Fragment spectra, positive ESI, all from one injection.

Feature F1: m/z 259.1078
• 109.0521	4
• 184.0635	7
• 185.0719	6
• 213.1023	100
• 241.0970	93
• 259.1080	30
Likely formula C14H14N2O3 ([M+H]+, ion C14H15N2O3+). RT = 6.6 min.
Peak assignments: 185.0719 C11H9N2O+; 213.1023 C13H13N2O+; 241.0970 C14H13N2O2+; 259.1080 C14H15N2O3+ precursor

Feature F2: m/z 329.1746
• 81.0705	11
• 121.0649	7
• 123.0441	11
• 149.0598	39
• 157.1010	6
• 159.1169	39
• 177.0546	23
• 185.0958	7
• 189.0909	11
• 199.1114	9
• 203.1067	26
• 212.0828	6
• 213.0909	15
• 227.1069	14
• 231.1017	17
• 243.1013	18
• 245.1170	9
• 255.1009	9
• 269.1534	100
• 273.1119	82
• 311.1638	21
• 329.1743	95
The ion is C20H25O4+. RT = 6.7 min.
Peak assignments: 81.0705 C6H9+; 121.0649 C8H9O+; 123.0441 C7H7O2+; 149.0598 C9H9O2+; 157.1010 C12H13+; 159.1169 C12H15+; 177.0546 C10H9O3+; 185.0958 C13H13O+; 189.0909 C12H13O2+; 199.1114 C14H15O+; 203.1067 C13H15O2+; 213.0909 C14H13O2+; 227.1069 C15H15O2+; 231.1017 C14H15O3+; 243.1013 C15H15O3+; 245.1170 C15H17O3+; 269.1534 C18H21O2+; 273.1119 C16H17O4+; 329.1743 C20H25O4+ precursor

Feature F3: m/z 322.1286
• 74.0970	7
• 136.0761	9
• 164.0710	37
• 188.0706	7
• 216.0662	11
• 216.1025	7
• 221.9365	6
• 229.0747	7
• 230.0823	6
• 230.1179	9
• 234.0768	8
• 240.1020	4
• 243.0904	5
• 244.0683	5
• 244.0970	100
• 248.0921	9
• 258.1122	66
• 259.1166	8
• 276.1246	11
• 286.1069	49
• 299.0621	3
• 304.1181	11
Likely formula C16H19NO6 ([M+H]+, ion C16H20NO6+). RT = 6.7 min.
Peak assignments: 74.0970 C4H12N+; 136.0761 C8H10NO+; 164.0710 C9H10NO2+; 188.0706 C11H10NO2+; 216.0662 C12H10NO3+; 216.1025 C13H14NO2+; 230.0823 C13H12NO3+; 230.1179 C14H16NO2+; 234.0768 C12H12NO4+; 244.0970 C14H14NO3+; 248.0921 C13H14NO4+; 258.1122 C15H16NO3+; 276.1246 C15H18NO4+; 304.1181 C16H18NO5+

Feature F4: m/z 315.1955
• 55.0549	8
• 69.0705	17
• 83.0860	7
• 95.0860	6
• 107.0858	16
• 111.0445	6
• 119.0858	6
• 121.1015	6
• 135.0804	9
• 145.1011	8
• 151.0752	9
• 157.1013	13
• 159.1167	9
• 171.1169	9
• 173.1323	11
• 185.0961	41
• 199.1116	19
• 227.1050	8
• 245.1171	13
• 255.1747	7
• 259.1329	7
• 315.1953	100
The ion is C20H27O3+. RT = 6.8 min.
Peak assignments: 55.0549 C4H7+; 69.0705 C5H9+; 83.0860 C6H11+; 95.0860 C7H11+; 107.0858 C8H11+; 111.0445 C6H7O2+; 119.0858 C9H11+; 121.1015 C9H13+; 135.0804 C9H11O+; 145.1011 C11H13+; 151.0752 C9H11O2+; 157.1013 C12H13+; 159.1167 C12H15+; 171.1169 C13H15+; 173.1323 C13H17+; 185.0961 C13H13O+; 199.1116 C14H15O+; 245.1171 C15H17O3+; 255.1747 C18H23O+; 259.1329 C16H19O3+; 315.1953 C20H27O3+ precursor

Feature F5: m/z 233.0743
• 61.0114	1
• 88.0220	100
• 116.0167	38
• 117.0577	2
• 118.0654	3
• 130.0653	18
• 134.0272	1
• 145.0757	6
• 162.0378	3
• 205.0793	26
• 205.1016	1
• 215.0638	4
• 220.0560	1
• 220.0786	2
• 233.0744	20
Likely formula C12H12N2OS ([M+H]+, ion C12H13N2OS+). RT = 6.8 min.
Ranked candidates for C12H12N2OS [M+H]+: O=C1NCCSC1c1c[nH]c2ccccc12 (in silico) 8%; O=C1SCCNC1c1c[nH]c2ccccc12 (in silico) 5%; O=CN1CCSC1c1c[nH]c2ccccc12 (in silico) 4%; none of these 83%
Peak assignments: 88.0220 C3H6NS+; 116.0167 C4H6NOS+; 130.0653 C9H8N+; 145.0757 C9H9N2+; 205.0793 C11H13N2S+; 233.0744 C12H13N2OS+ precursor

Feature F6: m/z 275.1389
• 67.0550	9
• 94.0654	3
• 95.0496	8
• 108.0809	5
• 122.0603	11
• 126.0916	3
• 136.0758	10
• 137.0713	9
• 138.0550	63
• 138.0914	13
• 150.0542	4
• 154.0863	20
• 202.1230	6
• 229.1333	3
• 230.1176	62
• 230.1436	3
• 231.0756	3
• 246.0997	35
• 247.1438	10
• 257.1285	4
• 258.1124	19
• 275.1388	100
The ion is C15H19N2O3+. RT = 6.8 min.
Peak assignments: 67.0550 C5H7+; 94.0654 C6H8N+; 95.0496 C6H7O+; 108.0809 C7H10N+; 122.0603 C7H8NO+; 126.0916 C7H12NO+; 136.0758 C8H10NO+; 137.0713 C7H9N2O+; 138.0550 C7H8NO2+; 138.0914 C8H12NO+; 154.0863 C8H12NO2+; 202.1230 C13H16NO+; 229.1333 C14H17N2O+; 230.1176 C14H16NO2+; 246.0997 C13H14N2O3+•; 247.1438 C14H19N2O2+; 257.1285 C15H17N2O2+; 258.1124 C15H16NO3+; 275.1388 C15H19N2O3+ precursor

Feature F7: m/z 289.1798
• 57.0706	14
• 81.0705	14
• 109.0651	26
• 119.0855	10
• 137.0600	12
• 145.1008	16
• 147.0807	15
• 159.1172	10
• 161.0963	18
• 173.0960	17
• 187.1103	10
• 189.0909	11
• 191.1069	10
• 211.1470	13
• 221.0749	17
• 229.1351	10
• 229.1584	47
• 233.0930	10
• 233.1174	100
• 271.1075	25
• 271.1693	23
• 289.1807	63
The ion is C18H25O3+. RT = 6.9 min.
Peak assignments: 57.0706 C4H9+; 81.0705 C6H9+; 109.0651 C7H9O+; 119.0855 C9H11+; 137.0600 C8H9O2+; 145.1008 C11H13+; 147.0807 C10H11O+; 159.1172 C12H15+; 161.0963 C11H13O+; 173.0960 C12H13O+; 189.0909 C12H13O2+; 191.1069 C12H15O2+; 229.1584 C16H21O+; 233.1174 C14H17O3+; 271.1693 C18H23O2+; 289.1807 C18H25O3+ precursor

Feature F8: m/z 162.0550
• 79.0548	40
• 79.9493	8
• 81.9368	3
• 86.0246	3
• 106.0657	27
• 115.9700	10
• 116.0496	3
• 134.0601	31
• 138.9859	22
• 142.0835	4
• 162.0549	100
The ion is C9H8NO2+. RT = 6.9 min.
Peak assignments: 79.0548 C6H7+; 86.0246 C3H4NO2+; 106.0657 C7H8N+; 116.0496 C8H6N+; 134.0601 C8H8NO+; 162.0549 C9H8NO2+ precursor

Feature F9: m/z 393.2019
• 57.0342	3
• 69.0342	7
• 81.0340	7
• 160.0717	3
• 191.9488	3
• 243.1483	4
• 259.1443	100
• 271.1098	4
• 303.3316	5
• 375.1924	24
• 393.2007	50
Likely formula C20H28N2O6 ([M+H]+, ion C20H29N2O6+). RT = 6.9 min.
Ranked candidates for C20H28N2O6 [M+H]+: Hunanamycin A, Cc1cc2c3c(c1C)C(C)(C)CCn3c(=O)c(=O)n2CC(O)C(O)C(O)CO 49%; Cc1cc2nc(OCC(O)C(O)C(O)CO)c(=O)n3c2c(c1C)C(C)(C)CC3 17%; none of these 34%
Peak assignments: 69.0342 C4H5O+; 81.0340 C5H5O+; 259.1443 C15H19N2O2+; 375.1924 C20H27N2O5+; 393.2007 C20H29N2O6+ precursor

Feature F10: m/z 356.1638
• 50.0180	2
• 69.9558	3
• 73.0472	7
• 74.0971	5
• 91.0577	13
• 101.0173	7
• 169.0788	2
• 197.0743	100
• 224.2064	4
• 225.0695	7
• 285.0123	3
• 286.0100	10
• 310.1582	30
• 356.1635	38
Likely formula C16H25N3O4S ([M+H]+, ion C16H26N3O4S+). Likely class: Carboxylic acids and derivatives. RT = 7.0 min.
Peak assignments: 74.0971 C4H12N+; 91.0577 C4H11S+; 101.0173 C3H5N2S+; 197.0743 C9H13N2OS+; 225.0695 C10H13N2O2S+; 310.1582 C15H24N3O2S+; 356.1635 C16H26N3O4S+ precursor

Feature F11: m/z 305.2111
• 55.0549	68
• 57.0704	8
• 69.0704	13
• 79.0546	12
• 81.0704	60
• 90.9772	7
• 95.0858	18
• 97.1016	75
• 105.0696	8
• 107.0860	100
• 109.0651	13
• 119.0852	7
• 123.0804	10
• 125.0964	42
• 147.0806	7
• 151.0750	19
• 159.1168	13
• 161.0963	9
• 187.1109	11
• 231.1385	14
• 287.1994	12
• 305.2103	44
The ion is C19H29O3+. RT = 7.1 min.
Peak assignments: 55.0549 C4H7+; 57.0704 C4H9+; 69.0704 C5H9+; 79.0546 C6H7+; 81.0704 C6H9+; 95.0858 C7H11+; 97.1016 C7H13+; 105.0696 C8H9+; 107.0860 C8H11+; 109.0651 C7H9O+; 119.0852 C9H11+; 123.0804 C8H11O+; 125.0964 C8H13O+; 147.0806 C10H11O+; 151.0750 C9H11O2+; 159.1168 C12H15+; 161.0963 C11H13O+; 231.1385 C15H19O2+; 305.2103 C19H29O3+ precursor

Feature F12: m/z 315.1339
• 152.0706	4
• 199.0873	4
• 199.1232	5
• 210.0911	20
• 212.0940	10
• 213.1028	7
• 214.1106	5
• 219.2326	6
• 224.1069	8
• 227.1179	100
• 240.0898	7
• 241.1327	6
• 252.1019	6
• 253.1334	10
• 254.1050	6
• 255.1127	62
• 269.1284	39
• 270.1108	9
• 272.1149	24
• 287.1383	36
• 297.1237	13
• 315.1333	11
Likely formula C17H18N2O4 ([M+H]+, ion C17H19N2O4+). Likely class: Tetrapyrroles and derivatives. RT = 7.1 min.
Ranked candidates for C17H18N2O4 [M+H]+: C=CC1=C(C)C(=O)NC1=Cc1[nH]c(C=O)c(CCC(=O)O)c1C 18%; C=CC1=C(C)C(=Cc2[nH]c(C=O)c(CCC(=O)O)c2C)NC1=O 9%; none of these 73%
Peak assignments: 152.0706 C8H10NO2+; 199.0873 C12H11N2O+; 199.1232 C13H15N2+; 210.0911 C14H12NO+; 213.1028 C13H13N2O+; 224.1069 C15H14NO+; 227.1179 C14H15N2O+; 252.1019 C16H14NO2+; 253.1334 C16H17N2O+; 255.1127 C15H15N2O2+; 269.1284 C16H17N2O2+; 297.1237 C17H17N2O3+; 315.1333 C17H19N2O4+ precursor

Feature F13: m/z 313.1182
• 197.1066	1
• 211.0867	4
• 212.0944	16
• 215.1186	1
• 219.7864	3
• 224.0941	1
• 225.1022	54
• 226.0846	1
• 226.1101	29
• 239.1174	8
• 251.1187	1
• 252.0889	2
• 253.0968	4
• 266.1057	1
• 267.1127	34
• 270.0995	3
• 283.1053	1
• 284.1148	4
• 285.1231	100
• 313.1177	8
The ion is C17H17N2O4+. RT = 7.1 min.
Peak assignments: 211.0867 C13H11N2O+; 212.0944 C13H12N2O+•; 225.1022 C14H13N2O+; 226.1101 C14H14N2O+•; 267.1127 C16H15N2O2+; 285.1231 C16H17N2O3+; 313.1177 C17H17N2O4+ precursor

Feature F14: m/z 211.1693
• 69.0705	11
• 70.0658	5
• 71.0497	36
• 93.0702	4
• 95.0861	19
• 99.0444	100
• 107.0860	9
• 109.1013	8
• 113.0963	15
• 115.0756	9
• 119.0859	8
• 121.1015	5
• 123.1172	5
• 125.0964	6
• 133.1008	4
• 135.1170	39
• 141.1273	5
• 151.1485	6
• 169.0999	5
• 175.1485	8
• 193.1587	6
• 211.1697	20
The ion is C13H23O2+. RT = 7.3 min.
Peak assignments: 69.0705 C5H9+; 71.0497 C4H7O+; 93.0702 C7H9+; 95.0861 C7H11+; 99.0444 C5H7O2+; 107.0860 C8H11+; 109.1013 C8H13+; 113.0963 C7H13O+; 115.0756 C6H11O2+; 121.1015 C9H13+; 123.1172 C9H15+; 125.0964 C8H13O+; 133.1008 C10H13+; 135.1170 C10H15+; 141.1273 C9H17O+; 151.1485 C11H19+; 175.1485 C13H19+; 193.1587 C13H21O+; 211.1697 C13H23O2+ precursor

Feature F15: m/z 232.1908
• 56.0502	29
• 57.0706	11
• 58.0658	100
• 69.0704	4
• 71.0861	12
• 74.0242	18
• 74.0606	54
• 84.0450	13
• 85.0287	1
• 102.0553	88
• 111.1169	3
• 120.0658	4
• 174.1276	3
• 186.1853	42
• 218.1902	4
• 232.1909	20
Likely formula C12H25NO3 ([M+H]+, ion C12H26NO3+). RT = 7.4 min.
Ranked candidates for C12H25NO3 [M+H]+: 2-amino-4-octoxybutanoic acid, CCCCCCCCOCCC(N)C(=O)O 41%; none of these 59%
Peak assignments: 56.0502 C3H6N+; 57.0706 C4H9+; 58.0658 C3H8N+; 69.0704 C5H9+; 71.0861 C5H11+; 74.0242 C2H4NO2+; 74.0606 C3H8NO+; 84.0450 C4H6NO+; 102.0553 C4H8NO2+; 120.0658 C4H10NO3+; 186.1853 C11H24NO+; 232.1909 C12H26NO3+ precursor

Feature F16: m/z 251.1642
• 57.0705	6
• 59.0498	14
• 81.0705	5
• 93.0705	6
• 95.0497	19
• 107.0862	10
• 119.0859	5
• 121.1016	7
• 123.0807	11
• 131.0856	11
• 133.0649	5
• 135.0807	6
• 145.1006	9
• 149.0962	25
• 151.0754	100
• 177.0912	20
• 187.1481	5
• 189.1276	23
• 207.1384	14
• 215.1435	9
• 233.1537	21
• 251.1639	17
The ion is C15H23O3+. RT = 7.4 min.
Peak assignments: 57.0705 C4H9+; 59.0498 C3H7O+; 81.0705 C6H9+; 93.0705 C7H9+; 95.0497 C6H7O+; 107.0862 C8H11+; 119.0859 C9H11+; 121.1016 C9H13+; 123.0807 C8H11O+; 131.0856 C10H11+; 133.0649 C9H9O+; 135.0807 C9H11O+; 145.1006 C11H13+; 149.0962 C10H13O+; 151.0754 C9H11O2+; 177.0912 C11H13O2+; 187.1481 C14H19+; 189.1276 C13H17O+; 207.1384 C13H19O2+; 215.1435 C15H19O+; 233.1537 C15H21O2+; 251.1639 C15H23O3+ precursor

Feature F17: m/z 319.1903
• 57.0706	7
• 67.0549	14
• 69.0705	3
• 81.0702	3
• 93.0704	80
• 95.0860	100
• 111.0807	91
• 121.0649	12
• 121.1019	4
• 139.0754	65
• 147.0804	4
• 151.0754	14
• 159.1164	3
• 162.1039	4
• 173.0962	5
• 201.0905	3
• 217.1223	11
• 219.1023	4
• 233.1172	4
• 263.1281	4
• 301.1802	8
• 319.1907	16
The ion is C19H27O4+. RT = 7.4 min.
Peak assignments: 57.0706 C4H9+; 67.0549 C5H7+; 93.0704 C7H9+; 95.0860 C7H11+; 111.0807 C7H11O+; 121.0649 C8H9O+; 139.0754 C8H11O2+; 151.0754 C9H11O2+; 173.0962 C12H13O+; 217.1223 C14H17O2+; 301.1802 C19H25O3+; 319.1907 C19H27O4+ precursor

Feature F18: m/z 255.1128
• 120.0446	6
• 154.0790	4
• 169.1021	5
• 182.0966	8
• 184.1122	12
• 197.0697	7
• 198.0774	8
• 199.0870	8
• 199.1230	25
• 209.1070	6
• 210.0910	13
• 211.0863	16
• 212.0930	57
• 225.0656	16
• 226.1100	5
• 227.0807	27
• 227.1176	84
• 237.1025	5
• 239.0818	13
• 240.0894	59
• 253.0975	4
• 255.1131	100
Likely formula C15H14N2O2 ([M+H]+, ion C15H15N2O2+). RT = 7.5 min.
Peak assignments: 120.0446 C7H6NO+; 169.1021 C13H13+; 182.0966 C13H12N+; 184.1122 C13H14N+; 199.0870 C12H11N2O+; 199.1230 C13H15N2+; 209.1070 C14H13N2+; 210.0910 C14H12NO+; 211.0863 C13H11N2O+; 225.0656 C13H9N2O2+; 227.1176 C14H15N2O+; 237.1025 C15H13N2O+; 239.0818 C14H11N2O2+; 240.0894 C14H12N2O2+•; 255.1131 C15H15N2O2+ precursor

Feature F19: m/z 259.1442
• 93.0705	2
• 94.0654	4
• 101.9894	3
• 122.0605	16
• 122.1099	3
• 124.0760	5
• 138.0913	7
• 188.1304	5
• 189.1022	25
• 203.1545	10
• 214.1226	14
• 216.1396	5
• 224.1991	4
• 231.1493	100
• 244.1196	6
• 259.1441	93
Likely formula C15H18N2O2 ([M+H]+, ion C15H19N2O2+). RT = 7.5 min.
Peak assignments: 122.0605 C7H8NO+; 124.0760 C7H10NO+; 138.0913 C8H12NO+; 189.1022 C11H13N2O+; 203.1545 C13H19N2+; 214.1226 C14H16NO+; 216.1396 C14H18NO+; 231.1493 C14H19N2O+; 259.1441 C15H19N2O2+ precursor

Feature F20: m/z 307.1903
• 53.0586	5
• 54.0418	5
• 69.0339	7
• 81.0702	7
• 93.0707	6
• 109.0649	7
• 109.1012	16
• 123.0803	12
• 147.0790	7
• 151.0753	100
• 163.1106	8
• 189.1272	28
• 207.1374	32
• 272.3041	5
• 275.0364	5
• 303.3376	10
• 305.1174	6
The ion is C18H27O4+. RT = 7.6 min.
Peak assignments: 69.0339 C4H5O+; 81.0702 C6H9+; 93.0707 C7H9+; 109.0649 C7H9O+; 109.1012 C8H13+; 123.0803 C8H11O+; 151.0753 C9H11O2+; 189.1272 C13H17O+

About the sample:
Source: Synechococcus elongatus PCC 7942
Acquired on: Q Exactive HF
Sample: setting: shaking flask culture; material: culture supernatant; extract: solid phase extraction
Dataset: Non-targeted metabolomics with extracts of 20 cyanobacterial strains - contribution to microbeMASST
